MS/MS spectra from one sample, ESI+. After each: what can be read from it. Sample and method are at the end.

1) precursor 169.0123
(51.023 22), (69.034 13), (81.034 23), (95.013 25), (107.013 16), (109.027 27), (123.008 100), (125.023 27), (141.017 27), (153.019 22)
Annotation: The ion is C7H5O5+. (p = 1.00). RT 2.3 min.
Peaks:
m/z 51.023 C4H3+
m/z 69.034 C4H5O+
m/z 81.034 C5H5O+
m/z 95.013 C5H3O2+
m/z 125.023 C6H5O3+
m/z 141.017 C6H5O4+

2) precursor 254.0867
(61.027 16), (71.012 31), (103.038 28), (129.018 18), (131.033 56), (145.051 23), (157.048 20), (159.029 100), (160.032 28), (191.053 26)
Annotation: Likely formula C8H12O8 ([M+NH4]+, ion C8H16NO8+). (p = 0.95). RT 2.3 min.
Structure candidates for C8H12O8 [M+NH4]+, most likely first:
COC(=O)C(O)C(O)(CC(=O)O)C(=O)OC, p=0.11
COC(=O)C1OC(O)C(O)OC1C(=O)OC (in silico), p=0.04
other, p=0.85
Peaks:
m/z 71.012 C3H3O2+
m/z 103.038 C4H7O3+
m/z 129.018 C5H5O4+
m/z 131.033 C5H7O4+
m/z 157.048 C7H9O4+
m/z 159.029 C6H7O5+

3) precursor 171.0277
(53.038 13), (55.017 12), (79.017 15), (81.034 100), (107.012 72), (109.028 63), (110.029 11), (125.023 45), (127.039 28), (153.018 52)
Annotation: Formula C7H6O5, ion [M+H]+. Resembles Gallic acid (Oc1cc(C(=O)O)cc(O)c1O) but not peak for peak; possibly an isomer. Class: Benzene and substituted derivatives. RT 2.3 min.
Peaks:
m/z 53.038 C4H5+
m/z 55.017 C3H3O+
m/z 81.034 C5H5O+
m/z 109.028 C6H5O2+
m/z 125.023 C6H5O3+
m/z 127.039 C6H7O3+
m/z 153.018 C7H5O4+

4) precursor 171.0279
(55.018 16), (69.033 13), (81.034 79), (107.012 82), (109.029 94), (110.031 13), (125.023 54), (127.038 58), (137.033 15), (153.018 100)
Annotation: Tentative: Gallic acid (C7H6O5, [M+H]+), O=C(O)c1cc(O)c(O)c(O)c1, or a close isomer. Belongs to Benzenoids > Benzene and substituted derivatives. RT 2.3 min.
Peaks:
m/z 55.018 C3H3O+
m/z 69.033 C4H5O+
m/z 81.034 C5H5O+
m/z 109.029 C6H5O2+
m/z 125.023 C6H5O3+
m/z 127.038 C6H7O3+
m/z 153.018 C7H5O4+

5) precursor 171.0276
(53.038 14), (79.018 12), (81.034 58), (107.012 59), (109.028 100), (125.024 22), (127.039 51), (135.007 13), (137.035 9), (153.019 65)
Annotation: C7H6O5, seen as [M+H]+; assigned to Gallic acid, O=C(O)c1cc(O)c(O)c(O)c1. Class: Benzene and substituted derivatives. (p = 0.96). RT 2.3 min.
Structure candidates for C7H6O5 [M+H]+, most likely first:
Gallic acid, O=C(O)c1cc(O)c(O)c(O)c1, p=0.96
other, p=0.04
Peaks:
m/z 53.038 C4H5+
m/z 79.018 C5H3O+
m/z 81.034 C5H5O+
m/z 109.028 C6H5O2+
m/z 125.024 C6H5O3+
m/z 127.039 C6H7O3+

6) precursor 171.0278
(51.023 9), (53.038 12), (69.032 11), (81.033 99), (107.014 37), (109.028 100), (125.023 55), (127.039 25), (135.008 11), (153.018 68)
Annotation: C7H6O5, [M+H]+: Gallic acid or an isomer (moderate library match). O=C(O)c1cc(O)c(O)c(O)c1. Belongs to Benzenoids > Benzene and substituted derivatives. RT 2.3 min.
Peaks:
m/z 53.038 C4H5+
m/z 69.032 C4H5O+
m/z 81.033 C5H5O+
m/z 109.028 C6H5O2+
m/z 125.023 C6H5O3+
m/z 127.039 C6H7O3+
m/z 153.018 C7H5O4+

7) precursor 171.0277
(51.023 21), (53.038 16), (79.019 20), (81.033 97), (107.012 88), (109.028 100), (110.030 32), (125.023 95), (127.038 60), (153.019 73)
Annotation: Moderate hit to Gallic acid, Oc1cc(C(=O)O)cc(O)c1O; C7H6O5 as [M+H]+. The formula is firmer than the structure. (Benzenoids / Benzene and substituted derivatives). RT 2.4 min.
Peaks:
m/z 53.038 C4H5+
m/z 81.033 C5H5O+
m/z 109.028 C6H5O2+
m/z 125.023 C6H5O3+
m/z 127.038 C6H7O3+
m/z 153.019 C7H5O4+

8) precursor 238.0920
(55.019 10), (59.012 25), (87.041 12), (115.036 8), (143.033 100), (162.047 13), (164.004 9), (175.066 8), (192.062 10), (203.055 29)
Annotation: Likely formula C8H12O7 ([M+NH4]+, ion C8H16NO7+). (p = 0.96). RT 2.7 min.
Structure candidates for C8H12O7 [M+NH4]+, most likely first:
dimethyl (2R)-2-(formyloxymethyl)-2-hydroxybutanedioate, COC(=O)CC(O)(COC=O)C(=O)OC, p=0.07
dimethyl citrate, COC(=O)CC(O)(CC(=O)O)C(=O)OC, p=0.06
other, p=0.87
Peaks:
m/z 55.019 C3H3O+
m/z 59.012 C2H3O2+
m/z 143.033 C6H7O4+
m/z 203.055 C8H11O6+

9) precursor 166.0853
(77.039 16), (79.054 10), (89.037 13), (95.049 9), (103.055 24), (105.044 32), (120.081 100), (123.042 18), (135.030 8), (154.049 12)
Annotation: Likely formula C9H11NO2 ([M+H]+, ion C9H12NO2+). (p = 0.93). RT 2.7 min.
Structure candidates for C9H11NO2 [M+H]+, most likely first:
Phenylalanine, NC(Cc1ccccc1)C(=O)O, p=0.13
2-(3-aminophenyl)propanoic Acid, CC(C(=O)O)c1cccc(N)c1, p=0.04
other, p=0.83
Peaks:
m/z 77.039 C6H5+
m/z 79.054 C6H7+
m/z 95.049 C6H7O+
m/z 103.055 C8H7+
m/z 120.081 C8H10N+

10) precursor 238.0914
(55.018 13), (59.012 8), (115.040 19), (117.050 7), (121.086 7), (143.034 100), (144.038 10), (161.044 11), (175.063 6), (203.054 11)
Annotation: Likely formula C8H12O7 ([M+NH4]+, ion C8H16NO7+). (p = 0.96). RT 2.8 min.
Structure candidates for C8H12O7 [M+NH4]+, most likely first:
dimethyl (2R)-2-(formyloxymethyl)-2-hydroxybutanedioate, COC(=O)CC(O)(COC=O)C(=O)OC, p=0.07
dimethyl citrate, COC(=O)CC(O)(CC(=O)O)C(=O)OC, p=0.06
other, p=0.87
Peaks:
m/z 55.018 C3H3O+
m/z 59.012 C2H3O2+
m/z 121.086 C5H13O3+
m/z 143.034 C6H7O4+
m/z 161.044 C6H9O5+
m/z 203.054 C8H11O6+

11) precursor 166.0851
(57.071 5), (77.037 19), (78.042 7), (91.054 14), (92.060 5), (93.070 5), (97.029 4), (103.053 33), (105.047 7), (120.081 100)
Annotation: C9H11NO2, seen as [M+H]+; assigned to Phenylalanine, NC(Cc1ccccc1)C(=O)O. Class: Carboxylic acids and derivatives. (p = 0.91). RT 2.8 min.
Structure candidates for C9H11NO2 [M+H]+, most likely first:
Phenylalanine, NC(Cc1ccccc1)C(=O)O, p=0.91
other, p=0.09
Peaks:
m/z 77.037 C6H5+ phenyl
m/z 91.054 C7H7+ benzyl/tropylium
m/z 93.070 C7H9+
m/z 103.053 C8H7+
m/z 120.081 C8H10N+ phenylalanine immonium

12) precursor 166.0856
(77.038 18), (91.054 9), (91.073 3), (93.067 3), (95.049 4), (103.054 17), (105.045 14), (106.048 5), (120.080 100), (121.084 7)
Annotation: C9H11NO2, seen as [M+H]+; assigned to Phenylalanine, NC(Cc1ccccc1)C(=O)O. Class: Carboxylic acids and derivatives. (p = 0.92). RT 2.8 min.
Structure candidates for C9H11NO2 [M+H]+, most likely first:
Phenylalanine, NC(Cc1ccccc1)C(=O)O, p=0.92
other, p=0.08
Peaks:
m/z 77.038 C6H5+ phenyl
m/z 91.054 C7H7+ benzyl/tropylium
m/z 95.049 C6H7O+
m/z 103.054 C8H7+
m/z 120.080 C8H10N+ phenylalanine immonium

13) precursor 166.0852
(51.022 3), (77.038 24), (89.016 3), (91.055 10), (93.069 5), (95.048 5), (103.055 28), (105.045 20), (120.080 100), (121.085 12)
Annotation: C9H11NO2, seen as [M+H]+; assigned to Phenylalanine, NC(Cc1ccccc1)C(=O)O. Class: Carboxylic acids and derivatives. (p = 0.92). RT 2.8 min.
Structure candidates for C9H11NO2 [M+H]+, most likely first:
Phenylalanine, NC(Cc1ccccc1)C(=O)O, p=0.92
other, p=0.08
Peaks:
m/z 77.038 C6H5+ phenyl
m/z 91.055 C7H7+ benzyl/tropylium
m/z 93.069 C7H9+
m/z 95.048 C6H7O+
m/z 103.055 C8H7+
m/z 120.080 C8H10N+ phenylalanine immonium

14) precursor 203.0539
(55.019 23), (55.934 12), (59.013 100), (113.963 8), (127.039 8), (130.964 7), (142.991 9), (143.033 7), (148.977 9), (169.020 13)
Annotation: The ion is C8H11O6+. (p = 0.92). RT 2.8 min.
Structure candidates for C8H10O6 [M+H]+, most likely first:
2-(3-ethoxy-4-hydroxy-5-oxo-2H-furan-2-yl)acetic acid, CCOC1=C(O)C(=O)OC1CC(=O)O, p=0.08
3,3-diformyloxypropyl prop-2-enoate, C=CC(=O)OCCC(OC=O)OC=O, p=0.06
O=C1OC(C(O)CO)C2=C1OCCO2, p=0.06
other, p=0.80
Peaks:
m/z 59.013 C2H3O2+
m/z 127.039 C6H7O3+
m/z 143.033 C6H7O4+

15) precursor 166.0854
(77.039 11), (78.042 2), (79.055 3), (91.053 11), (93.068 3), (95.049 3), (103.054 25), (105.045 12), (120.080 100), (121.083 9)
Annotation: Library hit: Phenylalanine; C9H11NO2; [M+H]+; NC(Cc1ccccc1)C(=O)O. Belongs to Carboxylic acids and derivatives. RT 2.8 min.
Peaks:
m/z 77.039 C6H5+ phenyl
m/z 79.055 C6H7+
m/z 91.053 C7H7+ benzyl/tropylium
m/z 103.054 C8H7+
m/z 120.080 C8H10N+ phenylalanine immonium

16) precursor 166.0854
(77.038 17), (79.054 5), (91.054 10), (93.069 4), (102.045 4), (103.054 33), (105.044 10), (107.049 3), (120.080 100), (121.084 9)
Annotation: Putatively Phenylalanine (C9H11NO2, [M+H]+): NC(Cc1ccccc1)C(=O)O. Class: Organic acids and derivatives / Carboxylic acids and derivatives. RT 2.8 min.
Peaks:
m/z 77.038 C6H5+ phenyl
m/z 79.054 C6H7+
m/z 91.054 C7H7+ benzyl/tropylium
m/z 103.054 C8H7+
m/z 107.049 C7H7O+
m/z 120.080 C8H10N+ phenylalanine immonium

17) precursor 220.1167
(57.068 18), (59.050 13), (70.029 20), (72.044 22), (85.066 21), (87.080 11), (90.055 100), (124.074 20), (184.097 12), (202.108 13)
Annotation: Tentative: pantothenic acid (C9H17NO5, [M+H]+), C(CC(=O)O)NC(=O)C(O)C(C)(C)CO, or a close isomer. Compound class: Organic oxygen compounds / Organooxygen compounds. RT 3.3 min.
Peaks:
m/z 59.050 C3H7O+
m/z 70.029 C3H4NO+
m/z 72.044 C3H6NO+
m/z 87.080 C5H11O+
m/z 90.055 C3H8NO2+
m/z 184.097 C9H14NO3+
m/z 202.108 C9H16NO4+

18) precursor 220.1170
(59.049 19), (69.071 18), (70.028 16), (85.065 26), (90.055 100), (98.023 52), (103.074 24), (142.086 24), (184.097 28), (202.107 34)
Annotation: Tentative: pantothenic acid (C9H17NO5, [M+H]+), CC(C)(CO)C(O)C(=O)NCCC(=O)O, or a close isomer. Belongs to Organic oxygen compounds / Organooxygen compounds. RT 3.3 min.
Peaks:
m/z 59.049 C3H7O+
m/z 69.071 C5H9+
m/z 70.028 C3H4NO+
m/z 85.065 C5H9O+
m/z 90.055 C3H8NO2+
m/z 98.023 C4H4NO2+
m/z 103.074 C5H11O2+
m/z 142.086 C7H12NO2+
m/z 184.097 C9H14NO3+
m/z 202.107 C9H16NO4+

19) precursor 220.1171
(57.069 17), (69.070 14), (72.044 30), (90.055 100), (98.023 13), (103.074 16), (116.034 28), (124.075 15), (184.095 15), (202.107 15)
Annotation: [M+H]+ of C9H17NO5. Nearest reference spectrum pantothenic acid, CC(C)(CO)C(O)C(=O)NCCC(=O)O; the fit is partial, so an isomer is as likely. (Organic oxygen compounds / Organooxygen compounds). RT 3.3 min.
Peaks:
m/z 57.069 C4H9+
m/z 69.070 C5H9+
m/z 72.044 C3H6NO+
m/z 90.055 C3H8NO2+
m/z 98.023 C4H4NO2+
m/z 103.074 C5H11O2+
m/z 116.034 C4H6NO3+
m/z 124.075 C7H10NO+
m/z 202.107 C9H16NO4+

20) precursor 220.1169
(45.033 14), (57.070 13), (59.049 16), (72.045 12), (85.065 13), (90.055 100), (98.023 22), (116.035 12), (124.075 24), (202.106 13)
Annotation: Formula C9H17NO5, ion [M+H]+. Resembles pantothenic acid (CC(C)(CO)C(O)C(=O)NCCC(=O)O) but not peak for peak; possibly an isomer. (Organooxygen compounds). RT 3.3 min.
Peaks:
m/z 57.070 C4H9+
m/z 59.049 C3H7O+
m/z 72.045 C3H6NO+
m/z 85.065 C5H9O+
m/z 90.055 C3H8NO2+
m/z 98.023 C4H4NO2+
m/z 116.035 C4H6NO3+
m/z 124.075 C7H10NO+
m/z 202.106 C9H16NO4+

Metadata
Organism: Nepenthes x ventrata
Mass spectrometer: Bruker Daltonics maXis series
Method: concentrated injection, positive mode
Extract: polar (methanol buffer)
Time: 72 h
Material: pitcher tissue
Treatment: untreated (no prey)
Data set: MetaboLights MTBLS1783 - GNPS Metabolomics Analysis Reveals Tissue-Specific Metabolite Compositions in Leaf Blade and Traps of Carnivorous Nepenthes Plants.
